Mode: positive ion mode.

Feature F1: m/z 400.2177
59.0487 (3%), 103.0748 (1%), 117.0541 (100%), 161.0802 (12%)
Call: Ion C16H34NO10+, likely [M+NH4]+ of C16H30O10; structure open. Likely class: Carboxylic acids and derivatives. (p = 0.98). RT = 273 s.
Ranked candidates for C16H30O10 [M+NH4]+: COC(=O)COCCOCCOCCOCCOCCOCC(=O)OC 0.47; O=C(O)CCOCCOCCOCCOCCOCCOCCC(=O)O 0.04; other 0.49
Peaks: m/z 117.0541 C5H9O3+; m/z 161.0802 C7H13O4+

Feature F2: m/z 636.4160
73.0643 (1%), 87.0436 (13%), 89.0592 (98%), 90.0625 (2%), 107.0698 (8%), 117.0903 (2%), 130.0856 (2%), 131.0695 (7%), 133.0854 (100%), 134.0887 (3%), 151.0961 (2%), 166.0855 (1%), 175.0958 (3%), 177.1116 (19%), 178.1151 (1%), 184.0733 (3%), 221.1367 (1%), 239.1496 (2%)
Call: Ion C28H62NO14+, likely [M+NH4]+ of C28H58O14; structure open. Likely class: Organooxygen compounds. (p = 0.94). RT = 251 s.
Ranked candidates for C28H58O14 [M+NH4]+: CCOCCOCCOCCOCCOCCOCCOCCOCCOCCOCCOCCOCCOCCO 0.19; OCCOCCOCCOCCOCCOCCOCCCCOCCOCCOCCOCCOCCOCCO (in silico) 0.13; other 0.68
Peaks: m/z 87.0436 C4H7O2+; m/z 89.0592 C4H9O2+; m/z 107.0698 C4H11O3+; m/z 131.0695 C6H11O3+; m/z 133.0854 C6H13O3+; m/z 177.1116 C8H17O4+

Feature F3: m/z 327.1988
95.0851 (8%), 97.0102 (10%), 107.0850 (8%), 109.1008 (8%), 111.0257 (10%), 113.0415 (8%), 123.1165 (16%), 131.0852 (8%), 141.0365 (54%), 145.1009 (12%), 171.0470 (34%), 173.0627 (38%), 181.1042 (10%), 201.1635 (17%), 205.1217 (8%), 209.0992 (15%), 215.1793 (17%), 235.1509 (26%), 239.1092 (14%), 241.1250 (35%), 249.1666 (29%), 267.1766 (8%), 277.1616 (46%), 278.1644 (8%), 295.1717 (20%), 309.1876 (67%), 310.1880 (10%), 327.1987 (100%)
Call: Composition C18H31O3S+; not identified further. (p = 0.97). RT = 274 s.
Peaks: m/z 95.0851 C7H11+; m/z 97.0102 C5H5S+; m/z 107.0850 C8H11+; m/z 109.1008 C8H13+; m/z 111.0257 C6H7S+; m/z 113.0415 C6H9S+; m/z 123.1165 C9H15+; m/z 131.0852 C10H11+ loss of C8H20O3S; m/z 141.0365 C7H9OS+ loss of C11H22O2; m/z 145.1009 C11H13+ loss of C7H18O3S; m/z 171.0470 C8H11O2S+ loss of C10H20O; m/z 173.0627 C8H13O2S+ loss of C10H18O; m/z 181.1042 C11H17S+ loss of C7H14O3; m/z 201.1635 C15H21+ loss of C3H10O3S; m/z 205.1217 C13H17O2+ loss of C5H14OS; m/z 209.0992 C12H17OS+ loss of C6H14O2; m/z 215.1793 C16H23+ loss of C2H8O3S; m/z 235.1509 C15H23S+ loss of C3H8O3; m/z 239.1092 C13H19O2S+ loss of C5H12O; m/z 241.1250 C13H21O2S+ loss of C5H10O; m/z 249.1666 C16H25S+ loss of C2H6O3; m/z 267.1766 C16H27OS+ loss of C2H4O2; m/z 277.1616 C17H25OS+ loss of CH6O2; m/z 295.1717 C17H27O2S+ loss of CH4O; m/z 309.1876 C18H29O2S+ loss of H2O; m/z 327.1987 precursor

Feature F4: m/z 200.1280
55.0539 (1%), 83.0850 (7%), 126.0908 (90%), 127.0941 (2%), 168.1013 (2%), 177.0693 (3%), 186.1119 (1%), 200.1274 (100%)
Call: Composition C10H18NO3+; not identified further. (p = 1.00). RT = 288 s.
Peaks: m/z 83.0850 C6H11+ loss of C4H7NO3; m/z 126.0908 C7H12NO+ loss of C3H6O2; m/z 200.1274 precursor

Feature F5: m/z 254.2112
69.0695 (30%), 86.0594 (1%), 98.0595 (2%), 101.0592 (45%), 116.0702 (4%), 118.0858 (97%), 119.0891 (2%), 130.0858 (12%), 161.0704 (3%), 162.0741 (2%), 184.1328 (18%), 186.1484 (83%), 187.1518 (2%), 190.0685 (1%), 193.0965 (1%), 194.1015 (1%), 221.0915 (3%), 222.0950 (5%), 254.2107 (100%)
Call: Best ion formula, uncertain: C15H28NO2+. (p = 0.83). RT = 297 s.
Peaks: m/z 69.0695 C5H9+ loss of C10H19NO2; m/z 101.0592 C5H9O2+ loss of C10H19N; m/z 116.0702 C5H10NO2+ loss of C10H18; m/z 118.0858 C5H12NO2+ loss of C10H16; m/z 130.0858 C6H12NO2+ loss of C9H16; m/z 184.1328 C10H18NO2+ loss of C5H10; m/z 186.1484 C10H20NO2+ loss of C5H8; m/z 254.2107 precursor

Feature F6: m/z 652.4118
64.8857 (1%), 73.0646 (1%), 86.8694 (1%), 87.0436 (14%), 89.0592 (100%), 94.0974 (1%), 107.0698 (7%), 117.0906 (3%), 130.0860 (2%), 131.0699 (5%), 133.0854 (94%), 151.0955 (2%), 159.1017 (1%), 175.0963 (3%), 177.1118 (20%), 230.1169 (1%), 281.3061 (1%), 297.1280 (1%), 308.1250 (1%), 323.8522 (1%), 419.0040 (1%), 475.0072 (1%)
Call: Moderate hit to HO-PEG14-OH, OCCOCCOCCOCCOCCOCCOCCOCCOCCOCCOCCOCCOCCOCCO; C28H58O15 as [M+NH4]+. The formula is firmer than the structure. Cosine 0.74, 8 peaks. RT = 257 s.
Peaks: m/z 73.0646 C4H9O+; m/z 87.0436 C4H7O2+; m/z 89.0592 C4H9O2+; m/z 117.0906 C6H13O2+; m/z 131.0699 C6H11O3+; m/z 133.0854 C6H13O3+; m/z 175.0963 C8H15O4+; m/z 177.1118 C8H17O4+

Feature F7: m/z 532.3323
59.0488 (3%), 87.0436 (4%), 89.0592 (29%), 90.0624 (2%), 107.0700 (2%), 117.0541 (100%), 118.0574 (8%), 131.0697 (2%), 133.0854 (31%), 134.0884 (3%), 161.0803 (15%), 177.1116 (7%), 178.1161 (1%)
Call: Ion C23H50NO12+, likely [M+NH4]+ of C23H46O12; structure open. Likely class: Carboxylic acids and derivatives. (p = 0.99). RT = 259 s.
Ranked candidates for C23H46O12 [M+NH4]+: CCOCCOCCOCCOCCOCCOCCOCCOCCOCCOCC(=O)OC 0.30; CCOC(=O)CCOCCOCCOCCOCCOCCOCCOCCOCCOCCO 0.08; other 0.62
Peaks: m/z 89.0592 C4H9O2+; m/z 117.0541 C5H9O3+; m/z 133.0854 C6H13O3+; m/z 161.0803 C7H13O4+; m/z 177.1116 C8H17O4+

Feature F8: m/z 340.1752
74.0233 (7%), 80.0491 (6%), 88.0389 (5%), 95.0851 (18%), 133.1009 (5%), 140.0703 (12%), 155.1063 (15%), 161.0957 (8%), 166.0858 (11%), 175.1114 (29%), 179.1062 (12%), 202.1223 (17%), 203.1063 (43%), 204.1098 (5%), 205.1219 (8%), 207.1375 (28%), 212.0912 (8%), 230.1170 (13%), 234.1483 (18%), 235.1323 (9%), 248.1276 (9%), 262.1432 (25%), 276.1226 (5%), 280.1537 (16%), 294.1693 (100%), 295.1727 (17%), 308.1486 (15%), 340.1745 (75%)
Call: Ion C17H26NO6+, likely [M+H]+ of C17H25NO6; structure open. Likely class: Carboxylic acids and derivatives. (p = 0.98). RT = 269 s.
Peaks: m/z 74.0233 C2H4NO2+; m/z 80.0491 C5H6N+; m/z 88.0389 C3H6NO2+; m/z 95.0851 C7H11+; m/z 133.1009 C10H13+; m/z 140.0703 C7H10NO2+; m/z 155.1063 C9H15O2+ loss of C8H11NO4; m/z 161.0957 C11H13O+ loss of C6H13NO5; m/z 166.0858 C9H12NO2+ loss of C8H14O4; m/z 175.1114 C12H15O+ loss of C5H11NO5; m/z 179.1062 C11H15O2+ loss of C6H11NO4; m/z 202.1223 C13H16NO+ loss of C4H10O5; m/z 203.1063 C13H15O2+ loss of C4H11NO4; m/z 205.1219 C13H17O2+ loss of C4H9NO4; m/z 207.1375 C13H19O2+ loss of C4H7NO4; m/z 212.0912 C10H14NO4+ loss of C7H12O2; m/z 230.1170 C14H16NO2+ loss of C3H10O4; m/z 234.1483 C14H20NO2+ loss of C3H6O4; m/z 235.1323 C14H19O3+ loss of C3H7NO3; m/z 248.1276 C14H18NO3+ loss of C3H8O3; m/z 262.1432 C15H20NO3+ loss of C2H6O3; m/z 276.1226 C15H18NO4+ loss of C2H8O2; m/z 280.1537 C15H22NO4+ loss of C2H4O2; m/z 294.1693 C16H24NO4+ loss of CH2O2; m/z 308.1486 C16H22NO5+ loss of CH4O; m/z 340.1745 precursor

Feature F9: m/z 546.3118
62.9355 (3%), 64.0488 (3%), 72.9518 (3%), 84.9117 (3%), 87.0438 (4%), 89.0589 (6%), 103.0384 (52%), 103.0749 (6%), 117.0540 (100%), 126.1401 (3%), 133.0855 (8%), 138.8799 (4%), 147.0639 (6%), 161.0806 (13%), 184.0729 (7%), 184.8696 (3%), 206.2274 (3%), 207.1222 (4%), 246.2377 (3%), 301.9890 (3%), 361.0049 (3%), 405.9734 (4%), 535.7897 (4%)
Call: Ion C23H48NO13+, likely [M+NH4]+ of C23H44O13; structure open. (p = 0.97). RT = 264 s.
Ranked candidates for C23H44O13 [M+NH4]+: CCOC(=O)COCCOCCOCCOCCOCCOCCOCCOCCOCC(=O)OC (in silico) 0.13; COC(=O)CCOCCOCCOCCOCCOCCOCCOCCOCCOCC(=O)OC 0.08; COC(=O)COCCOCCOCCOCCOCCOCCOCCOCCOCCOC(C)=O 0.06; CCOC(=O)CCOCCOCCOCCOCCOCCOCCOCCOCCOCC(=O)O 0.04; COC(=O)CCOCCOCCOCCOCCOCCOCCOCCOCCOCCC(=O)O 0.03; other 0.66
Peaks: m/z 87.0438 C4H7O2+; m/z 89.0589 C4H9O2+; m/z 103.0384 C4H7O3+; m/z 103.0749 C5H11O2+; m/z 117.0540 C5H9O3+; m/z 133.0855 C6H13O3+; m/z 147.0639 C6H11O4+; m/z 161.0806 C7H13O4+; m/z 207.1222 C9H19O5+

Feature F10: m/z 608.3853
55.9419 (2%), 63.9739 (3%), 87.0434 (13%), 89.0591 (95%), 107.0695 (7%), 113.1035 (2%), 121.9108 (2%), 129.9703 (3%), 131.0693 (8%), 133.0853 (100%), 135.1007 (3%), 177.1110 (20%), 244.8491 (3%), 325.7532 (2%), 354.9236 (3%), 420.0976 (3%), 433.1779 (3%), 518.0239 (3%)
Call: Best structure, with high confidence: HO-PEG13-OH, OCCOCCOCCOCCOCCOCCOCCOCCOCCOCCOCCOCCOCCO (C26H54O14, [M+NH4]+). Likely class: Organooxygen compounds. (p = 0.95). RT = 248 s.
Ranked candidates for C26H54O14 [M+NH4]+: HO-PEG13-OH, OCCOCCOCCOCCOCCOCCOCCOCCOCCOCCOCCOCCOCCO 0.95; other 0.05
Peaks: m/z 87.0434 C4H7O2+; m/z 89.0591 C4H9O2+ (piece *CCOCCO); m/z 107.0695 C4H11O3+ (piece *OCCOCCO); m/z 131.0693 C6H11O3+; m/z 133.0853 C6H13O3+ (piece *CCOCCOCCO); m/z 177.1110 C8H17O4+ (piece *CCOCCOCCOCCO)

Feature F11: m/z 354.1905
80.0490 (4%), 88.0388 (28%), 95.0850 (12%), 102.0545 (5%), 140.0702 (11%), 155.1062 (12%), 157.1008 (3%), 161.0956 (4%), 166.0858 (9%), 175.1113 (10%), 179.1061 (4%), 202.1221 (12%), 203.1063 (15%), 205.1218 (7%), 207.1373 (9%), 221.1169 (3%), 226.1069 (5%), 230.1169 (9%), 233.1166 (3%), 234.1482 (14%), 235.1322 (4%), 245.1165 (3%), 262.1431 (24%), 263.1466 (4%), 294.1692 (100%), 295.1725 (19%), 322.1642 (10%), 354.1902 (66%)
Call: Ion C18H28NO6+, likely [M+H]+ of C18H27NO6; structure open. (p = 0.95). RT = 292 s.
Ranked candidates for C18H27NO6 [M+H]+: COC(=O)CC1C(C(C)=CC=CC(C)C(=O)OC)CNC1C(=O)OC (in silico) 0.14; other 0.86
Peaks: m/z 80.0490 C5H6N+; m/z 88.0388 C3H6NO2+; m/z 95.0850 C7H11+; m/z 102.0545 C4H8NO2+; m/z 140.0702 C7H10NO2+; m/z 155.1062 C9H15O2+ loss of C9H13NO4; m/z 161.0956 C11H13O+ loss of C7H15NO5; m/z 166.0858 C9H12NO2+ loss of C9H16O4; m/z 175.1113 C12H15O+ loss of C6H13NO5; m/z 179.1061 C11H15O2+ loss of C7H13NO4; m/z 202.1221 C13H16NO+ loss of C5H12O5; m/z 203.1063 C13H15O2+ loss of C5H13NO4; m/z 205.1218 C13H17O2+ loss of C5H11NO4; m/z 207.1373 C13H19O2+ loss of C5H9NO4; m/z 226.1069 C11H16NO4+ loss of C7H12O2; m/z 234.1482 C14H20NO2+ loss of C4H8O4; m/z 235.1322 C14H19O3+ loss of C4H9NO3; m/z 262.1431 C15H20NO3+ loss of C3H8O3; m/z 294.1692 C16H24NO4+ loss of C2H4O2; m/z 322.1642 C17H24NO5+ loss of CH4O; m/z 354.1902 precursor

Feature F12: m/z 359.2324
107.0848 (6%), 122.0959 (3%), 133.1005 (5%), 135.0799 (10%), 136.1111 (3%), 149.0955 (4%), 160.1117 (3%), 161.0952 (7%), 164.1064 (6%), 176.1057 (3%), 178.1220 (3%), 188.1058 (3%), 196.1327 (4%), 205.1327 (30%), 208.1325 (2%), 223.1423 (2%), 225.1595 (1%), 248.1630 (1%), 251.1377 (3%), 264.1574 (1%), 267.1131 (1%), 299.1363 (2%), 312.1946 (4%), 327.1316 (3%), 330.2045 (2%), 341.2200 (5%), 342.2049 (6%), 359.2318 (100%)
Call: Composition C21H31N2O3+; not identified further. (p = 0.93). RT = 283 s.
Peaks: m/z 107.0848 C8H11+; m/z 122.0959 C8H12N+; m/z 133.1005 C10H13+; m/z 135.0799 C9H11O+; m/z 136.1111 C9H14N+; m/z 149.0955 C10H13O+; m/z 160.1117 C11H14N+ loss of C10H17NO3; m/z 161.0952 C11H13O+ loss of C10H18N2O2; m/z 164.1064 C10H14NO+ loss of C11H17NO2; m/z 176.1057 C11H14NO+ loss of C10H17NO2; m/z 178.1220 C11H16NO+ loss of C10H15NO2; m/z 188.1058 C12H14NO+ loss of C9H17NO2; m/z 196.1327 C11H18NO2+ loss of C10H13NO; m/z 205.1327 C12H17N2O+ loss of C9H14O2; m/z 208.1325 C12H18NO2+ loss of C9H13NO; m/z 223.1423 C12H19N2O2+ loss of C9H12O; m/z 225.1595 C12H21N2O2+ loss of C9H10O; m/z 248.1630 C15H22NO2+ loss of C6H9NO; m/z 251.1377 C13H19N2O3+ loss of C8H12; m/z 264.1574 C15H22NO3+ loss of C6H9N; m/z 312.1946 C20H26NO2+ loss of CH5NO; m/z 330.2045 C20H28NO3+ loss of CH3N; m/z 341.2200 C21H29N2O2+ loss of H2O; m/z 342.2049 C21H28NO3+ loss of NH3; m/z 359.2318 precursor

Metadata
Source given for the study: environmental samples
Instrument: LTQ Orbitrap Elite
Material: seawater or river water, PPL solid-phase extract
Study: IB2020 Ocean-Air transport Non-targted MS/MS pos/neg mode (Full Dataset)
